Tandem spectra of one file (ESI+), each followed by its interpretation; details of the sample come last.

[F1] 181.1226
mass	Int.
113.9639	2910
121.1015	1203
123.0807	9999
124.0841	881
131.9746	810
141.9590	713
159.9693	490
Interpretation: Ion formula C11H17O2+; adduct and structure open. This ion alone may not settle the call. Estimated probability 0.97. Elutes at 2.5 min.

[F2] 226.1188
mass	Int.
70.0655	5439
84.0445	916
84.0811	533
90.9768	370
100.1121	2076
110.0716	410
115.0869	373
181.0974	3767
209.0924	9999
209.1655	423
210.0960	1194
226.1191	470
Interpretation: Assigned ions: 209.0924 C10H13N2O3+, 181.0974 C9H13N2O2+, 70.0655 C4H8N+. Ion formula C10H16N3O3+; adduct and structure open. Likely class: Carboxylic acids and derivatives. Estimated probability 1.00. Elutes at 0.5 min.

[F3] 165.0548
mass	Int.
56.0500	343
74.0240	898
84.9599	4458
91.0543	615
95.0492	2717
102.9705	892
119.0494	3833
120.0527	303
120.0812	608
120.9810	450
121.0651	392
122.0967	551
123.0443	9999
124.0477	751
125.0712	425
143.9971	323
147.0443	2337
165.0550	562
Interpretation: Ion formula C9H9O3+; adduct and structure open. Estimated probability 1.00. Elutes at 0.4 min.

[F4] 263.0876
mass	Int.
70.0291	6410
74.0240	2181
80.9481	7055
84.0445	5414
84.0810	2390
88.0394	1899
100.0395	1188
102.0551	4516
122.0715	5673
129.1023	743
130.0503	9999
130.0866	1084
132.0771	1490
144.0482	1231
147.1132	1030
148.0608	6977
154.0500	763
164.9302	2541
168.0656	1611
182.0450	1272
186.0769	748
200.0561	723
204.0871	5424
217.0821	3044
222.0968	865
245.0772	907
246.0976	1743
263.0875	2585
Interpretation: Ion C9H15N2O7+, likely [M+H]+ of C9H14N2O7; structure open. Estimated probability 1.00. Elutes at 0.3 min.
Ranked candidates for C9H14N2O7 [M+H]+: beta-Asp-Glu, NC(CC(=O)NC(CCC(=O)O)C(=O)O)C(=O)O, p=0.20; Asp-Glu, NC(CC(=O)O)C(=O)NC(CCC(=O)O)C(=O)O, p=0.11; Glutamylaspartate, NC(CCC(=O)NC(CC(=O)O)C(=O)O)C(=O)O, p=0.04; not listed, p=0.65

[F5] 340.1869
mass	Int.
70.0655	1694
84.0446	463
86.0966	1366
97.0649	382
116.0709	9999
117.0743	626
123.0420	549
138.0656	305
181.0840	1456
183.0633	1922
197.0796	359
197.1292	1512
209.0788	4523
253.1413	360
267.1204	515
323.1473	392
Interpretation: Ion C16H26N3O5+, likely [M+H]+ of C16H25N3O5; structure open. Estimated probability 0.96. Elutes at 2.7 min.
Ranked candidates for C16H25N3O5 [M+H]+: CCC(C)C(NC(=O)C1CCC(=O)N1)C(=O)N1CCCC1C(=O)O, p=0.23; CC(C)CC(NC(=O)C1CCC(=O)N1)C(=O)N1CCCC1C(=O)O, p=0.10; not listed, p=0.67

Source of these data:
Organism: Mus musculus
MS platform: Q Exactive
Study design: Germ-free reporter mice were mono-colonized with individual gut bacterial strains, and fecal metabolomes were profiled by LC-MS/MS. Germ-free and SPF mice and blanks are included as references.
Sample metadata: material: feces; treatment: mono-colonized with Collinsella aerofaciens
Project: Mono-Colonized GF Reporter Mice
Accession: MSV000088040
